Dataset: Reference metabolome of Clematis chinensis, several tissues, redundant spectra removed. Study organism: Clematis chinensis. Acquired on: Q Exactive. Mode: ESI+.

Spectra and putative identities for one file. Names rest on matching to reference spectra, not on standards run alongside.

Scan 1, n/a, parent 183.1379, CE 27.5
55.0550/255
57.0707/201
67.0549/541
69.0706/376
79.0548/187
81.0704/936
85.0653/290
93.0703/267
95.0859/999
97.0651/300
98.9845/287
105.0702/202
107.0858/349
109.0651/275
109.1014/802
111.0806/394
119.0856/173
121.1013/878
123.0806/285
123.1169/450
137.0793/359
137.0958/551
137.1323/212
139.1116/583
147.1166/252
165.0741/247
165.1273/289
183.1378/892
The ion is C11H19O2+. Confidence 1.00.
Chance of each structure for C11H18O2 [M+H]+: 4-(2-hydroxyethyl)-3,5,5-trimethylcyclohex-2-en-1-one, CC1=CC(=O)CC(C)(C)C1CCO, p=12%; something else, p=88%
Assigned peaks: 55.0550 = C4H7+; 57.0707 = C4H9+; 67.0549 = C5H7+; 69.0706 = C5H9+; 79.0548 = C6H7+; 81.0704 = C6H9+; 85.0653 = C5H9O+ (loss of C6H10O); 93.0703 = C7H9+ (loss of C4H10O2); 95.0859 = C7H11+ (loss of C4H8O2); 97.0651 = C6H9O+ (loss of C5H10O); 105.0702 = C8H9+ (loss of C3H10O2); 107.0858 = C8H11+ (loss of C3H8O2); 109.0651 = C7H9O+ (loss of C4H10O); 109.1014 = C8H13+ (loss of C3H6O2); 111.0806 = C7H11O+ (loss of C4H8O); 119.0856 = C9H11+ (loss of C2H8O2); 121.1013 = C9H13+ (loss of C2H6O2); 123.0806 = C8H11O+ (loss of C3H8O); 123.1169 = C9H15+ (loss of C2H4O2); 137.0958 = C9H13O+ (loss of C2H6O); 137.1323 = C10H17+ (loss of CH2O2); 139.1116 = C9H15O+ (loss of C2H4O); 147.1166 = C11H15+ (loss of 2 H2O); 165.1273 = C11H17O+ (loss of H2O); 183.1378 = C11H19O2+ precursor

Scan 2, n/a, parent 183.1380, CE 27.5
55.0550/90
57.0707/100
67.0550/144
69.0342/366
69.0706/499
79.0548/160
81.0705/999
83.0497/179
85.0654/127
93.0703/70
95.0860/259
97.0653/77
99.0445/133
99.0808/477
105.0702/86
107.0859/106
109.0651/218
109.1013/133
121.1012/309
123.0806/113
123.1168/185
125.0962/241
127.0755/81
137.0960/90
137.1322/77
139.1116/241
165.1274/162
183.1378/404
C11H19O2+; most likely C11H18O2 as [M+H]+. No structure assigned. Confidence 0.84.
Assigned peaks: 55.0550 = C4H7+; 57.0707 = C4H9+; 67.0550 = C5H7+; 69.0342 = C4H5O+; 69.0706 = C5H9+; 79.0548 = C6H7+; 81.0705 = C6H9+; 83.0497 = C5H7O+; 85.0654 = C5H9O+ (loss of C6H10O); 93.0703 = C7H9+ (loss of C4H10O2); 95.0860 = C7H11+ (loss of C4H8O2); 97.0653 = C6H9O+ (loss of C5H10O); 99.0445 = C5H7O2+ (loss of C6H12); 99.0808 = C6H11O+ (loss of C5H8O); 105.0702 = C8H9+ (loss of C3H10O2); 107.0859 = C8H11+ (loss of C3H8O2); 109.0651 = C7H9O+ (loss of C4H10O); 109.1013 = C8H13+ (loss of C3H6O2); 121.1012 = C9H13+ (loss of C2H6O2); 123.0806 = C8H11O+ (loss of C3H8O); 123.1168 = C9H15+ (loss of C2H4O2); 125.0962 = C8H13O+ (loss of C3H6O); 127.0755 = C7H11O2+ (loss of C4H8); 137.0960 = C9H13O+ (loss of C2H6O); 137.1322 = C10H17+ (loss of CH2O2); 139.1116 = C9H15O+ (loss of C2H4O); 165.1274 = C11H17O+ (loss of H2O); 183.1378 = C11H19O2+ precursor

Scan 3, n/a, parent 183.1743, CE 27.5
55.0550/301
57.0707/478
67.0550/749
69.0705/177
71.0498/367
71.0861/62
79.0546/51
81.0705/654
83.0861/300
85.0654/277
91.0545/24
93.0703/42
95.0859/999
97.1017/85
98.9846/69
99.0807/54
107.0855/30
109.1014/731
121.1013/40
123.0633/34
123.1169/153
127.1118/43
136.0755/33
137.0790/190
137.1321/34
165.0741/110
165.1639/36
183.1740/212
The ion is C12H23O+. Confidence 1.00.
Assigned peaks: 55.0550 = C4H7+; 57.0707 = C4H9+; 67.0550 = C5H7+; 69.0705 = C5H9+; 71.0498 = C4H7O+; 71.0861 = C5H11+; 79.0546 = C6H7+; 81.0705 = C6H9+; 83.0861 = C6H11+; 85.0654 = C5H9O+ (loss of C7H14); 93.0703 = C7H9+ (loss of C5H14O); 95.0859 = C7H11+ (loss of C5H12O); 97.1017 = C7H13+ (loss of C5H10O); 99.0807 = C6H11O+ (loss of C6H12); 109.1014 = C8H13+ (loss of C4H10O); 121.1013 = C9H13+ (loss of C3H10O); 123.1169 = C9H15+ (loss of C3H8O); 127.1118 = C8H15O+ (loss of C4H8); 183.1740 = C12H23O+ precursor

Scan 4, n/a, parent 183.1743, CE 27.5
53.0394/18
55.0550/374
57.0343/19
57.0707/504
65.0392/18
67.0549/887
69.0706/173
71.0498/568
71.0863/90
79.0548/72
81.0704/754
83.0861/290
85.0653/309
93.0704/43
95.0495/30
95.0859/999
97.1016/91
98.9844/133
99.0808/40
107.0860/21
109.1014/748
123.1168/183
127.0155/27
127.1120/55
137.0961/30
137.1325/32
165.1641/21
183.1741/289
C12H23O+; most likely C12H22O as [M+H]+. No structure assigned. Confidence 0.91.
Assigned peaks: 55.0550 = C4H7+; 57.0707 = C4H9+; 67.0549 = C5H7+; 69.0706 = C5H9+; 71.0498 = C4H7O+; 71.0863 = C5H11+; 79.0548 = C6H7+; 81.0704 = C6H9+; 83.0861 = C6H11+; 85.0653 = C5H9O+ (loss of C7H14); 93.0704 = C7H9+ (loss of C5H14O); 95.0859 = C7H11+ (loss of C5H12O); 97.1016 = C7H13+ (loss of C5H10O); 99.0808 = C6H11O+ (loss of C6H12); 109.1014 = C8H13+ (loss of C4H10O); 123.1168 = C9H15+ (loss of C3H8O); 127.1120 = C8H15O+ (loss of C4H8); 183.1741 = C12H23O+ precursor

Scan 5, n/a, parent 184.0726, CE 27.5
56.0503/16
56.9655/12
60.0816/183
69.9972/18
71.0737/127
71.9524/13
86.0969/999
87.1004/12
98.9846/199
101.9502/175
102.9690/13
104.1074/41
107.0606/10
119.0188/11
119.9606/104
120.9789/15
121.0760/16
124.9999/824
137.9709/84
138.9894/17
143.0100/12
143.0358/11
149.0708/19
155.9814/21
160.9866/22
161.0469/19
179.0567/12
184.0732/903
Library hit: Phosphocholine; C5H15NO4P; [M]+; C[N+](C)(C)CCOP(=O)(O)O. (Organic nitrogen compounds > Organonitrogen compounds).
Assigned peaks: 56.0503 = C3H6N+; 60.0816 = C3H10N+ protonated trimethylamine; 86.0969 = C5H12N+ (loss of H3PO4); 98.9846 = H4O4P+ (loss of C5H11N); 104.1074 = C5H14NO+ choline; 124.9999 = C2H6O4P+ (loss of C3H9N); 184.0732 = C5H15NO4P+ precursor
